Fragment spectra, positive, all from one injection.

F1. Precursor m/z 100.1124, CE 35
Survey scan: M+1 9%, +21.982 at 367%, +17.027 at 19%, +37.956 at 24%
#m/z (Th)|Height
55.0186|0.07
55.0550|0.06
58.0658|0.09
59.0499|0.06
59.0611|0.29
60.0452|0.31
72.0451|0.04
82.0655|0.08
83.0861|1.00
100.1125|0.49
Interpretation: The ion is C6H14N+. Likely class: Organonitrogen compounds. Estimated probability 1.00. Eluted at 17.1 min.
Peak formulas, by exact mass: 55.0550 = C4H7+ | 58.0658 = C3H8N+ | 83.0861 = C6H11+ | 100.1125 = C6H14N+ (precursor)

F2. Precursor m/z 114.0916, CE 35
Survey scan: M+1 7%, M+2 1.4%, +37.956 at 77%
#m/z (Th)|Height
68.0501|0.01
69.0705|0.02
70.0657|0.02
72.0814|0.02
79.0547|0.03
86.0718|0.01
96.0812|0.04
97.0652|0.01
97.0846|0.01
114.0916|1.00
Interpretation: C6H12NO+; most likely C6H11NO as [M+H]+. No structure assigned. Estimated probability 0.81. Eluted at 17.2 min.
Chance of each structure for C6H13NO2 [M+H-H2O]+: 0.08 Aminocaproic acid, NCCCCCC(=O)O | 0.03 Leucine, CC(C)CC(N)C(=O)O | 0.89 not listed
Peak formulas, by exact mass: 68.0501 = C4H6N+ | 69.0705 = C5H9+ | 70.0657 = C4H8N+ | 72.0814 = C4H10N+ | 79.0547 = C6H7+ | 96.0812 = C6H10N+ | 97.0652 = C6H9O+ | 114.0916 = C6H12NO+ (precursor)

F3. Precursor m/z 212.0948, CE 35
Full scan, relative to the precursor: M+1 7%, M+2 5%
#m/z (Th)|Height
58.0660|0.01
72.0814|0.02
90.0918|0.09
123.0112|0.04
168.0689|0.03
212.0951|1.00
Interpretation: The ion is C7H18NO4S+. Likely class: Organic sulfonic acids and derivatives. Estimated probability 1.00. Eluted at 17.2 min.
Chance of each structure for C7H17NO4S [M+H]+: 0.30 C[N+](C)(CCO)CCCS(=O)(=O)[O-] | 0.70 not listed
Peak formulas, by exact mass: 58.0660 = C3H8N+ | 72.0814 = C4H10N+ | 90.0918 = C4H12NO+ | 123.0112 = C3H7O3S+ | 168.0689 = C5H14NO3S+ | 212.0951 = C7H18NO4S+ (precursor)

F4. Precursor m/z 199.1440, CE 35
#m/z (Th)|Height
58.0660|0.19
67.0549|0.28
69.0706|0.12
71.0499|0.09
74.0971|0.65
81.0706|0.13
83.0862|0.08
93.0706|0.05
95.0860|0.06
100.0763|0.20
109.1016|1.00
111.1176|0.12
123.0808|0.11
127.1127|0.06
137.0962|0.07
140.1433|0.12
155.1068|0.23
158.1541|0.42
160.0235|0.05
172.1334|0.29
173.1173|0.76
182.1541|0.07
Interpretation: The ion is C10H19N2O2+. Estimated probability 0.96. Eluted at 17.3 min.
Peak formulas, by exact mass: 58.0660 = C3H8N+ | 67.0549 = C5H7+ | 69.0706 = C5H9+ | 71.0499 = C4H7O+ | 74.0971 = C4H12N+ | 81.0706 = C6H9+ | 83.0862 = C6H11+ | 93.0706 = C7H9+ | 95.0860 = C7H11+ | 100.0763 = C5H10NO+ | 109.1016 = C8H13+ | 111.1176 = C8H15+ | 123.0808 = C8H11O+ | 127.1127 = C8H15O+ | 137.0962 = C9H13O+ | 140.1433 = C9H18N+ | 155.1068 = C9H15O2+ | 172.1334 = C9H18NO2+

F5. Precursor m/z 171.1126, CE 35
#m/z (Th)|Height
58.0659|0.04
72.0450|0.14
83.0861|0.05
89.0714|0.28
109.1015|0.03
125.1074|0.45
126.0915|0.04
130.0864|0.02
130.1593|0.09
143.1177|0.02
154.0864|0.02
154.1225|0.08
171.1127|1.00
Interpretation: The ion is C8H15N2O2+. Estimated probability 0.99. Eluted at 17.3 min.
Chance of each structure for C8H14N2O2 [M+H]+: 0.10 2-methyl-5-propan-2-yl-2,5-dihydropyrazine-3,6-diol, CC1N=C(O)C(C(C)C)N=C1O | 0.05 1,5-diazecane-2,6-dione, O=C1CCCCNC(=O)CCN1 | 0.85 not listed
Peak formulas, by exact mass: 58.0659 = C3H8N+ | 72.0450 = C3H6NO+ | 83.0861 = C6H11+ | 89.0714 = C3H9N2O+ | 125.1074 = C7H13N2+ | 126.0915 = C7H12NO+ | 130.0864 = C6H12NO2+ | 143.1177 = C7H15N2O+ | 154.0864 = C8H12NO2+ | 171.1127 = C8H15N2O2+ (precursor)

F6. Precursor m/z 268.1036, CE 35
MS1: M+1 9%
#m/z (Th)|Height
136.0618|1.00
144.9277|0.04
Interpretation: The ion is C10H14N5O4+. Estimated probability 0.92. Eluted at 17.3 min.
Chance of each structure for C10H13N5O4 [M+H]+: 0.25 Adenosine, Nc1ncnc2c1ncn2C1OC(CO)C(O)C1O | 0.04 2-(6-aminopurin-9-yl)-5-methoxyoxolane-3,4-diol, COC1OC(n2cnc3c(N)ncnc32)C(O)C1O | 0.04 2-(hydroxymethyl)-5-(2-imino-1H-purin-9-yl)oxolane-3,4-diol, N=c1nc2c(c[nH]1)ncn2C1OC(CO)C(O)C1O | 0.67 not listed
Peak formulas, by exact mass: 136.0618 = C5H6N5+

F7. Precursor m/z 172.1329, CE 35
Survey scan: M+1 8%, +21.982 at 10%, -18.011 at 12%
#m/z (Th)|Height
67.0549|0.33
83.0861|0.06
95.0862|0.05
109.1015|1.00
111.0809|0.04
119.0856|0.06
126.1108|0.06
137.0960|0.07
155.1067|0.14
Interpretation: The ion is C9H18NO2+. Estimated probability 1.00. Eluted at 17.3 min.
Peak formulas, by exact mass: 67.0549 = C5H7+ | 83.0861 = C6H11+ | 95.0862 = C7H11+ | 109.1015 = C8H13+ | 111.0809 = C7H11O+ | 119.0856 = C9H11+ | 137.0960 = C9H13O+ | 155.1067 = C9H15O2+

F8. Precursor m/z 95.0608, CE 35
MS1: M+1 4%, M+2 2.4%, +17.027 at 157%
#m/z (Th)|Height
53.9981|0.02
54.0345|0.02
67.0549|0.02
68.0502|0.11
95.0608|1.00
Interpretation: C5H7N2+; most likely C5H6N2 as [M+H]+. No structure assigned. Estimated probability 0.90. Eluted at 17.4 min.
Chance of each structure for C5H6N2 [M+H]+: 0.15 Glutaronitrile, N#CCCCC#N | 0.07 2-methylpyrazine, Cc1cnccn1 | 0.78 not listed
Peak formulas, by exact mass: 54.0345 = C3H4N+ | 68.0502 = C4H6N+ | 95.0608 = C5H7N2+ (precursor)

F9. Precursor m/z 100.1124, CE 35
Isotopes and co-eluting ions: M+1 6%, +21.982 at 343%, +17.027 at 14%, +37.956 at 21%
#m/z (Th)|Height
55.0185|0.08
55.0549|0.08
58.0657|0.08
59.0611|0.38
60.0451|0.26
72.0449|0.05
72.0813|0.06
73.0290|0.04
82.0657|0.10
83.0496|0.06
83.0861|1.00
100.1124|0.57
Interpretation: The ion is C6H14N+. Estimated probability 1.00. Eluted at 17.4 min.
Peak formulas, by exact mass: 55.0549 = C4H7+ | 58.0657 = C3H8N+ | 72.0813 = C4H10N+ | 83.0861 = C6H11+ | 100.1124 = C6H14N+ (precursor)

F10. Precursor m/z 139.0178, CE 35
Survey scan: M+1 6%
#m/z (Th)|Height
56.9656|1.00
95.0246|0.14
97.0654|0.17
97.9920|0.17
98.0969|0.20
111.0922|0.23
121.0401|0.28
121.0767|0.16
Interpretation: No annotation. Eluted at 17.5 min.

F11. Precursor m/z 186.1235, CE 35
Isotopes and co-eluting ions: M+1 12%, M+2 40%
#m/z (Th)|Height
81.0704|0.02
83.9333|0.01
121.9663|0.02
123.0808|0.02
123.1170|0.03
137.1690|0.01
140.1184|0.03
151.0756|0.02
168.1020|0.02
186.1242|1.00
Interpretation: No confident match or formula. Eluted at 17.5 min.

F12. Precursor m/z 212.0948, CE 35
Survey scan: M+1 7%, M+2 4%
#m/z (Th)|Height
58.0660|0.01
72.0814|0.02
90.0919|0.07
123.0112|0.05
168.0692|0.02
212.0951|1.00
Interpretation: The ion is C7H18NO4S+. Likely class: Organic sulfonic acids and derivatives. Estimated probability 1.00. Eluted at 17.6 min.
Chance of each structure for C7H17NO4S [M+H]+: 0.30 C[N+](C)(CCO)CCCS(=O)(=O)[O-] | 0.70 not listed
Peak formulas, by exact mass: 58.0660 = C3H8N+ | 72.0814 = C4H10N+ | 90.0919 = C4H12NO+ | 123.0112 = C3H7O3S+ | 168.0692 = C5H14NO3S+ | 212.0951 = C7H18NO4S+ (precursor)

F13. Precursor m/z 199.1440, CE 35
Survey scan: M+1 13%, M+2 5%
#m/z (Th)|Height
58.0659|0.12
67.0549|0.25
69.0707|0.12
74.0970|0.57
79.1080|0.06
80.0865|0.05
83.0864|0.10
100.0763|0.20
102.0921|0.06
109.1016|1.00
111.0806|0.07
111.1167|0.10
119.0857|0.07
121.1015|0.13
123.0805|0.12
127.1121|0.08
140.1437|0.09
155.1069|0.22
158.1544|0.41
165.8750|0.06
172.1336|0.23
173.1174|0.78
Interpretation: The ion is C10H19N2O2+. Estimated probability 0.96. Eluted at 17.6 min.
Peak formulas, by exact mass: 58.0659 = C3H8N+ | 67.0549 = C5H7+ | 69.0707 = C5H9+ | 74.0970 = C4H12N+ | 83.0864 = C6H11+ | 100.0763 = C5H10NO+ | 102.0921 = C5H12NO+ | 109.1016 = C8H13+ | 111.0806 = C7H11O+ | 111.1167 = C8H15+ | 119.0857 = C9H11+ | 121.1015 = C9H13+ | 123.0805 = C8H11O+ | 127.1121 = C8H15O+ | 140.1437 = C9H18N+ | 155.1069 = C9H15O2+ | 172.1336 = C9H18NO2+

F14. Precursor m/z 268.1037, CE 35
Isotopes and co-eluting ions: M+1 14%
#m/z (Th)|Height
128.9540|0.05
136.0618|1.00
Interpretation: The ion is C10H14N5O4+. Estimated probability 0.92. Eluted at 17.7 min.
Chance of each structure for C10H13N5O4 [M+H]+: 0.27 Adenosine, Nc1ncnc2c1ncn2C1OC(CO)C(O)C1O | 0.04 2-(hydroxymethyl)-5-(2-imino-1H-purin-9-yl)oxolane-3,4-diol, N=c1nc2c(c[nH]1)ncn2C1OC(CO)C(O)C1O | 0.04 2-(6-aminopurin-9-yl)-5-methoxyoxolane-3,4-diol, COC1OC(n2cnc3c(N)ncnc32)C(O)C1O | 0.65 not listed
Peak formulas, by exact mass: 136.0618 = C5H6N5+

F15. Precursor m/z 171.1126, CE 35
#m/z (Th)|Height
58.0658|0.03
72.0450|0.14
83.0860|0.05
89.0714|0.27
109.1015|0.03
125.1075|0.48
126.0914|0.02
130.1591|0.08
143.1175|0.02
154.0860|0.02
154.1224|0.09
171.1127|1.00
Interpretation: The ion is C8H15N2O2+. Estimated probability 0.99. Eluted at 17.7 min.
Chance of each structure for C8H14N2O2 [M+H]+: 0.10 2-methyl-5-propan-2-yl-2,5-dihydropyrazine-3,6-diol, CC1N=C(O)C(C(C)C)N=C1O | 0.05 1,5-diazecane-2,6-dione, O=C1CCCCNC(=O)CCN1 | 0.85 not listed
Peak formulas, by exact mass: 58.0658 = C3H8N+ | 72.0450 = C3H6NO+ | 83.0860 = C6H11+ | 89.0714 = C3H9N2O+ | 125.1075 = C7H13N2+ | 126.0914 = C7H12NO+ | 143.1175 = C7H15N2O+ | 154.0860 = C8H12NO2+ | 171.1127 = C8H15N2O2+ (precursor)

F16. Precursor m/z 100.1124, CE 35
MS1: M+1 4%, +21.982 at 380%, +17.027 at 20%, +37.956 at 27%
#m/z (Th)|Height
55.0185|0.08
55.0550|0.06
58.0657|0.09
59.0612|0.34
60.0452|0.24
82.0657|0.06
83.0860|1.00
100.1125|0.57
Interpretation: The ion is C6H14N+. Likely class: Organonitrogen compounds. Estimated probability 1.00. Eluted at 17.8 min.
Peak formulas, by exact mass: 55.0550 = C4H7+ | 58.0657 = C3H8N+ | 83.0860 = C6H11+ | 100.1125 = C6H14N+ (precursor)

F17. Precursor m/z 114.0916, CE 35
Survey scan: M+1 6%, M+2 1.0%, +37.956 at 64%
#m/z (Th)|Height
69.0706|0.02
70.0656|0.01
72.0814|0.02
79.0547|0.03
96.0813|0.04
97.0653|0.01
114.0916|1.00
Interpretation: The ion is C6H12NO+. Estimated probability 1.00. Eluted at 17.9 min.
Peak formulas, by exact mass: 69.0706 = C5H9+ | 70.0656 = C4H8N+ | 72.0814 = C4H10N+ | 79.0547 = C6H7+ | 96.0813 = C6H10N+ | 97.0653 = C6H9O+ | 114.0916 = C6H12NO+ (precursor)

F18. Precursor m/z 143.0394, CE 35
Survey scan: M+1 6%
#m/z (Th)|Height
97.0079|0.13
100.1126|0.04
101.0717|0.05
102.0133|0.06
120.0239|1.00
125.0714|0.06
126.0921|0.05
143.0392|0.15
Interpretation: Not annotated. Eluted at 18.0 min.

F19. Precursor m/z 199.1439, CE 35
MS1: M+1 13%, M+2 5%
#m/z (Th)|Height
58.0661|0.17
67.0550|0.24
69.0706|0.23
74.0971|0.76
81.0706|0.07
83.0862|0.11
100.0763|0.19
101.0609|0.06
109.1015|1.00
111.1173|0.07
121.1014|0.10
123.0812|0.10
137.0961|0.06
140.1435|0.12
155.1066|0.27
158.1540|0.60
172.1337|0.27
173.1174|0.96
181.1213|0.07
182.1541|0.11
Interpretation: The ion is C10H19N2O2+. Estimated probability 0.96. Eluted at 18.0 min.
Peak formulas, by exact mass: 58.0661 = C3H8N+ | 67.0550 = C5H7+ | 69.0706 = C5H9+ | 74.0971 = C4H12N+ | 81.0706 = C6H9+ | 83.0862 = C6H11+ | 100.0763 = C5H10NO+ | 101.0609 = C5H9O2+ | 109.1015 = C8H13+ | 111.1173 = C8H15+ | 121.1014 = C9H13+ | 123.0812 = C8H11O+ | 137.0961 = C9H13O+ | 140.1435 = C9H18N+ | 155.1066 = C9H15O2+ | 172.1337 = C9H18NO2+

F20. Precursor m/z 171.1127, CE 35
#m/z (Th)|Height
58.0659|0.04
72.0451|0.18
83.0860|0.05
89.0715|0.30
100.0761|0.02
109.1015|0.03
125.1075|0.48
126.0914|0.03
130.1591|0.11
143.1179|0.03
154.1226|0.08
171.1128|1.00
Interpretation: The ion is C8H15N2O2+. Estimated probability 0.99. Eluted at 18.0 min.
Chance of each structure for C8H14N2O2 [M+H]+: 0.10 2-methyl-5-propan-2-yl-2,5-dihydropyrazine-3,6-diol, CC1N=C(O)C(C(C)C)N=C1O | 0.05 1,5-diazecane-2,6-dione, O=C1CCCCNC(=O)CCN1 | 0.85 not listed
Peak formulas, by exact mass: 58.0659 = C3H8N+ | 72.0451 = C3H6NO+ | 83.0860 = C6H11+ | 89.0715 = C3H9N2O+ | 100.0761 = C5H10NO+ | 125.1075 = C7H13N2+ | 126.0914 = C7H12NO+ | 143.1179 = C7H15N2O+ | 171.1128 = C8H15N2O2+ (precursor)

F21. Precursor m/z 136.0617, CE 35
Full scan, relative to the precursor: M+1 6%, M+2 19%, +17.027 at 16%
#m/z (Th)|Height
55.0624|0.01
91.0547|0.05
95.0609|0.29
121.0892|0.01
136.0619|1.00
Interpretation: Unknown. Eluted at 18.1 min.

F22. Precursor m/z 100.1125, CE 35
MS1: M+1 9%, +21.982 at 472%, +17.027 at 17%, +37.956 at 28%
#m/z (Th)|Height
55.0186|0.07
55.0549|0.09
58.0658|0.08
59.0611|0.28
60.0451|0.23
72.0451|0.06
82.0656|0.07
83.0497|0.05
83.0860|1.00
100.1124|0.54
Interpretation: The ion is C6H14N+. Estimated probability 1.00. Eluted at 18.2 min.
Peak formulas, by exact mass: 55.0549 = C4H7+ | 58.0658 = C3H8N+ | 83.0860 = C6H11+ | 100.1124 = C6H14N+ (precursor)

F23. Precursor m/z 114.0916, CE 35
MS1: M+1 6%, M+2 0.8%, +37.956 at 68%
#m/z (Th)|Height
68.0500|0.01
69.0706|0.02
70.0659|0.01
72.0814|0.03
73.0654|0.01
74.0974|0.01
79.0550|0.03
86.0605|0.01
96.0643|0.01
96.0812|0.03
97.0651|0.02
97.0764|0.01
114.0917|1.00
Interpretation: The ion is C6H12NO+. Estimated probability 1.00. Eluted at 18.3 min.
Peak formulas, by exact mass: 68.0500 = C4H6N+ | 69.0706 = C5H9+ | 70.0659 = C4H8N+ | 72.0814 = C4H10N+ | 73.0654 = C4H9O+ | 79.0550 = C6H7+ | 86.0605 = C4H8NO+ | 96.0812 = C6H10N+ | 97.0651 = C6H9O+ | 114.0917 = C6H12NO+ (precursor)

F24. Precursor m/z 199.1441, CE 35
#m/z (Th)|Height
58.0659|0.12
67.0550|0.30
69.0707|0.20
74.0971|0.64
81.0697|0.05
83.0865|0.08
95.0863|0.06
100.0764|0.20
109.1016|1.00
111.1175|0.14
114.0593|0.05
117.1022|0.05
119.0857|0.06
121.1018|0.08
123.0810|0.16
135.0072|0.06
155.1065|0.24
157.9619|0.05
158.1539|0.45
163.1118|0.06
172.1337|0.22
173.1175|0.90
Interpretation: The ion is C10H19N2O2+. Estimated probability 0.96. Eluted at 18.4 min.
Peak formulas, by exact mass: 58.0659 = C3H8N+ | 67.0550 = C5H7+ | 69.0707 = C5H9+ | 74.0971 = C4H12N+ | 81.0697 = C6H9+ | 83.0865 = C6H11+ | 95.0863 = C7H11+ | 100.0764 = C5H10NO+ | 109.1016 = C8H13+ | 111.1175 = C8H15+ | 117.1022 = C5H13N2O+ | 119.0857 = C9H11+ | 121.1018 = C9H13+ | 123.0810 = C8H11O+ | 155.1065 = C9H15O2+ | 172.1337 = C9H18NO2+

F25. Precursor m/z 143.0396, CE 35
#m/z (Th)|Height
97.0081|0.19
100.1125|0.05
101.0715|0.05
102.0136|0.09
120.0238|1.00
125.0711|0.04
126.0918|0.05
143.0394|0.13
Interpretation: Not annotated. Eluted at 18.4 min.
